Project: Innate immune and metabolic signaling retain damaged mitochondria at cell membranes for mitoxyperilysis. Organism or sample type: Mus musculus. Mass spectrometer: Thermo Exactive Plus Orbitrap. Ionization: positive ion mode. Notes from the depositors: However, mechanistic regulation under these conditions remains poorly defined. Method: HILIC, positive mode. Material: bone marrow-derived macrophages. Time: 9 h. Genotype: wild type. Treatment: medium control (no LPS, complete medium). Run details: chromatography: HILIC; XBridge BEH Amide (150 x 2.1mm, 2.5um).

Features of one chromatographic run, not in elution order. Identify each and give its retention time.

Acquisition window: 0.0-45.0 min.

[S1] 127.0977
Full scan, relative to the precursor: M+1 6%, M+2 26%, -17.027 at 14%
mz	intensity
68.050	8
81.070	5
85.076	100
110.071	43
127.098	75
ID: C5H11N4+; most likely C5H10N4 as [M+H]+. No structure assigned. Class: Organonitrogen compounds. Confidence 0.87. Retention time: 22.6 min.
Candidates for C5H10N4 [M+H]+, with the chance of each: 0.49 2-(3-cyanopropyl)guanidine, N#CCCCN=C(N)N; 0.04 5,6-dihydro-1H-pyridazine-2-carboximidamide, N=C(N)N1C=CCCN1; 0.47 none of these
Peak assignments: 127.098 = precursor; 110.071 = C5H8N3+; 85.076 = C4H9N2+; 68.050 = C4H6N+

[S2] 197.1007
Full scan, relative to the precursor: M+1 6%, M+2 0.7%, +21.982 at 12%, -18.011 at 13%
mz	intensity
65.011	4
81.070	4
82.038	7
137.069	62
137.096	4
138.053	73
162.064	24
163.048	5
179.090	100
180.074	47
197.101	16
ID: Neutral formula C6H14N4O2 ([M+Na]+); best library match Arginine, SMILES N=C(N)NCCCC(N)C(=O)O. A positional isomer or stereoisomer could give the same spectrum. Belongs to Carboxylic acids and derivatives. Retention time: 22.5 min.
Peak assignments: 197.101 = precursor; 180.074 = C6H11N3NaO2+; 179.090 = C6H12N4NaO+; 138.053 = C5H9NNaO2+; 137.069 = C5H10N2NaO+

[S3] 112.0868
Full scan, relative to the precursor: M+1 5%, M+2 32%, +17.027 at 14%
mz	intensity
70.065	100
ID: Composition C5H10N3+; not identified further. Confidence 0.99. Retention time: 22.6 min.
Peak assignments: 70.065 = C4H8N+

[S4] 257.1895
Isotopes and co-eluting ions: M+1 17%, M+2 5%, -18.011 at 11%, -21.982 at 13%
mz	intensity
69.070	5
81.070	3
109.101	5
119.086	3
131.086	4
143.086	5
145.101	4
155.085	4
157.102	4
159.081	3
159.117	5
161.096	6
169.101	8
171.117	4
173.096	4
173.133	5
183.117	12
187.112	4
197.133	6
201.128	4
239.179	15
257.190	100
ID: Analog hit: 12-Hydroxy lauric acid | O=C(O)CCCCCCCCCCCO | [M+H-2H2O]+ | delta +76.0313 | +C6H4. That gives C18H25O+. Treat the relationship as a lead only. Retention time: 23.7 min.
Peak assignments: 257.190 = precursor; 239.179 = C18H23+; 201.128 = C14H17O+; 197.133 = C15H17+; 187.112 = C13H15O+; 183.117 = C14H15+; 173.133 = C13H17+; 173.096 = C12H13O+; 171.117 = C13H15+; 169.101 = C13H13+; 161.096 = C11H13O+; 159.117 = C12H15+; 159.081 = C11H11O+; 157.102 = C12H13+; 155.085 = C12H11+; 145.101 = C11H13+; 143.086 = C11H11+; 131.086 = C10H11+; 109.101 = C8H13+; 81.070 = C6H9+; 69.070 = C5H9+

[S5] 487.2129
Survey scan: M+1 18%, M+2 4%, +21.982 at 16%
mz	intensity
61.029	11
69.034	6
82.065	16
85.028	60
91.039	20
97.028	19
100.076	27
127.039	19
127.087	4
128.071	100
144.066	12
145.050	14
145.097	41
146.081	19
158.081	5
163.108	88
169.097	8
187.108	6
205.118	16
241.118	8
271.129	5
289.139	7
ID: Level 3: C18H34N2O13 | [M+H]+ | Glucosylgalactosyl hydroxylysine or isomer | NCC(CCC(N)C(=O)O)OC1OC(CO)C(O)C(O)C1OC1OC(CO)C(O)C(O)C1O. Class: Lipids and lipid-like molecules / Fatty Acyls. Retention time: 22.8 min.
Peak assignments: 289.139 = C12H21N2O6+; 241.118 = C11H17N2O4+; 205.118 = C8H17N2O4+; 187.108 = C8H15N2O3+; 169.097 = C8H13N2O2+; 163.108 = C6H15N2O3+; 158.081 = C7H12NO3+; 146.081 = C6H12NO3+; 145.097 = C6H13N2O2+; 144.066 = C6H10NO3+; 128.071 = C6H10NO2+; 127.039 = C6H7O3+; 100.076 = C5H10NO+

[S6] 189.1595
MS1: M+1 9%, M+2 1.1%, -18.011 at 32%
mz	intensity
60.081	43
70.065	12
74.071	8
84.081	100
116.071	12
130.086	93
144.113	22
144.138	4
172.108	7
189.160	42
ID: Composition C9H21N2O2+; not identified further. Class: Carboxylic acids and derivatives. Confidence 1.00. Retention time: 22.4 min.
Peak assignments: 189.160 = precursor; 144.138 = C8H18NO+; 130.086 = C6H12NO2+; 116.071 = C5H10NO2+; 84.081 = C5H10N+; 70.065 = C4H8N+; 60.081 = C3H10N+

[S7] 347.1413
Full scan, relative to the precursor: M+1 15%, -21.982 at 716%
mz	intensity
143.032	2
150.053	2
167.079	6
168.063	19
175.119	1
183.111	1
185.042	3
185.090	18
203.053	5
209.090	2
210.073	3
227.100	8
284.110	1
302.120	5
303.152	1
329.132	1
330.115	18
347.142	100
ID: C12H24N2NaO8+; most likely C12H24N2O8 as [M+Na]+. No structure assigned. Confidence 0.99. Retention time: 22.7 min.
Candidates for C12H24N2O8 [M+Na]+, with the chance of each: 0.21 5-(beta-galactosyloxy)-lysine, NCC(CCC(N)C(=O)O)OC1OC(CO)C(O)C(O)C1O; 0.03 NCC(O)CCC(NC1OC(CO)C(O)C(O)C1O)C(=O)O; 0.76 none of these
Peak assignments: 347.142 = precursor; 330.115 = C12H21NNaO8+; 329.132 = C12H22N2NaO7+; 303.152 = C11H24N2NaO6+; 302.120 = C11H21NNaO7+; 284.110 = C11H19NNaO6+; 227.100 = C8H16N2NaO4+; 210.073 = C8H13NNaO4+; 209.090 = C8H14N2NaO3+; 203.053 = C6H12NaO6+; 185.090 = C6H14N2NaO3+; 185.042 = C6H10NaO5+; 183.111 = C7H16N2NaO2+; 168.063 = C6H11NNaO3+; 167.079 = C6H12N2NaO2+; 150.053 = C6H9NNaO2+; 143.032 = C4H8NaO4+

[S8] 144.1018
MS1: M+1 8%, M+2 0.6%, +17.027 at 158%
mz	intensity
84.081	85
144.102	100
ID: Composition C7H14NO2+; not identified further. Confidence 0.96. Retention time: 22.3 min.
Peak assignments: 144.102 = precursor; 84.081 = C5H10N+
